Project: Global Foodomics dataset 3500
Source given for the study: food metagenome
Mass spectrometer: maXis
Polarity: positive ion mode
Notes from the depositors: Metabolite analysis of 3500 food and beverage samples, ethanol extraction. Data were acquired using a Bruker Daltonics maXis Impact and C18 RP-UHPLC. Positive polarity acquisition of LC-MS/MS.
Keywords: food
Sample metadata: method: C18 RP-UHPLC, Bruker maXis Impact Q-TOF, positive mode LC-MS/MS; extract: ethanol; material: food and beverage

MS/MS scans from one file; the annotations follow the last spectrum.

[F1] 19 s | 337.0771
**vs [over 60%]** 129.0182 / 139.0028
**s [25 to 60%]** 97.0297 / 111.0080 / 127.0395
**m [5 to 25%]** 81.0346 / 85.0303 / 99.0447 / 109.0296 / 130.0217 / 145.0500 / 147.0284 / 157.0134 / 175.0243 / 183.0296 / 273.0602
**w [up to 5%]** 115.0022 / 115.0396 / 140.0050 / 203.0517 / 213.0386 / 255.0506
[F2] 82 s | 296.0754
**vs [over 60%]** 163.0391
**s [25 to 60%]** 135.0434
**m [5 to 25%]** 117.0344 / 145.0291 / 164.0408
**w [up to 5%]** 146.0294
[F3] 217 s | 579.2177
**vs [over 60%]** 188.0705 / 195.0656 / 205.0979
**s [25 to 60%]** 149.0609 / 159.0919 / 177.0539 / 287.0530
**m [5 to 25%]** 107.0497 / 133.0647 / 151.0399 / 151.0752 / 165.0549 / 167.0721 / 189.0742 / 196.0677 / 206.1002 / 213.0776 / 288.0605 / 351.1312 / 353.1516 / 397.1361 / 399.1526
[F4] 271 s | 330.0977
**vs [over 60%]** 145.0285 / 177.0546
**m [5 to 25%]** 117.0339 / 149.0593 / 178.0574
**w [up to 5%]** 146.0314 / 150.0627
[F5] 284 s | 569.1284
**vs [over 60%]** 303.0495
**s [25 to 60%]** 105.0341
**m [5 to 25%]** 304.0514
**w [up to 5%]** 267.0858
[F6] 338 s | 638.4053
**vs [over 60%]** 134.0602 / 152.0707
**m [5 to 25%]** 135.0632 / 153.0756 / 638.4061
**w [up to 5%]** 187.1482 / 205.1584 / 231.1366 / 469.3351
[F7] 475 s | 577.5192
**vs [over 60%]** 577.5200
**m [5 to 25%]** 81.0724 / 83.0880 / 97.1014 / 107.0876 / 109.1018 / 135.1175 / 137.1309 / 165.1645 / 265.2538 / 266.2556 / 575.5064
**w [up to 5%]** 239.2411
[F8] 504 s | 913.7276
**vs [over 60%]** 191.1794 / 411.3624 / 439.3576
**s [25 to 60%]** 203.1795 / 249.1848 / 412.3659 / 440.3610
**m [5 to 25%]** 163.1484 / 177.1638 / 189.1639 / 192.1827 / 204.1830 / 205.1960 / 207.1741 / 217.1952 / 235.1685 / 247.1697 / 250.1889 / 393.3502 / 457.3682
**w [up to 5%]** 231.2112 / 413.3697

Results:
F1 (337.0771): Composition C12H17O11+; not identified further.
Assigned peaks: 81.0346 C5H5O+; 99.0447 C5H7O2+; 109.0296 C6H5O2+; 111.0080 C5H3O3+; 115.0022 C4H3O4+; 115.0396 C5H7O3+; 127.0395 C6H7O3+; 129.0182 C5H5O4+; 145.0500 C6H9O4+; 147.0284 C5H7O5+; 157.0134 C6H5O5+; 175.0243 C6H7O6+; 183.0296 C8H7O5+; 273.0602 C11H13O8+
F2 (296.0754): Composition C13H14NO7+; not identified further. Likely class: Carboxylic acids and derivatives.
Assigned peaks: 117.0344 C8H5O+; 135.0434 C8H7O2+; 145.0291 C9H5O2+; 163.0391 C9H7O3+
F3 (579.2177): Likely formula C27H34N2O12 ([M+H]+, ion C27H35N2O12+).
Assigned peaks: 107.0497 C7H7O+; 133.0647 C9H9O+; 149.0609 C9H9O2+; 151.0399 C8H7O3+; 151.0752 C9H11O2+; 159.0919 C10H11N2+; 165.0549 C9H9O3+; 188.0705 C11H10NO2+; 195.0656 C10H11O4+; 205.0979 C11H13N2O2+; 351.1312 C17H21NO7+•; 397.1361 C15H25O12+; 399.1526 C18H25NO9+•
F4 (330.0977): Composition C17H16NO6+; not identified further. Likely class: Cinnamic acids and derivatives.
Assigned peaks: 117.0339 C8H5O+; 145.0285 C9H5O2+; 149.0593 C9H9O2+; 177.0546 C10H9O3+
F5 (569.1284): Composition C28H25O13+; not identified further. Likely class: Flavonoids.
Assigned peaks: 105.0341 C7H5O+; 303.0495 C15H11O7+
F6 (638.4053): Likely formula C38H55NO7 ([M+H]+, ion C38H56NO7+). Likely class: Prenol lipids.
Chance of each structure for C38H55NO7 [M+H]+: CNc1ccccc1C(=O)OC1CC2(C)C(O)CC3(C)C(C(=O)CC4C5(C)CCC(O)C(C)(CO)C5CCC43C)C2CC1(C)C=O, p=0.44; CNc1ccccc1C(=O)OC1CC2(C)C(O)CC3(C)C4(C)CCC5C(C)(CO)C(O)CCC5(C)C4CC4OC43C2CC1(C)C=O, p=0.18; none of these, p=0.38
Assigned peaks: 134.0602 C8H8NO+; 152.0707 C8H10NO2+; 638.4061 C38H56NO7+ precursor
F7 (577.5192): Composition C37H69O4+; not identified further.
Assigned peaks: 97.1014 C7H13+; 109.1018 C8H13+; 135.1175 C10H15+; 165.1645 C12H21+; 265.2538 C18H33O+; 577.5200 C37H69O4+ precursor
F8 (913.7276): Composition C60H97O6+; not identified further.
Assigned peaks: 163.1484 C12H19+; 177.1638 C13H21+; 189.1639 C14H21+; 191.1794 C14H23+; 203.1795 C15H23+; 205.1960 C15H25+; 207.1741 C14H23O+; 217.1952 C16H25+; 231.2112 C17H27+; 247.1697 C16H23O2+; 249.1848 C16H25O2+; 411.3624 C29H47O+; 439.3576 C30H47O2+; 457.3682 C30H49O3+
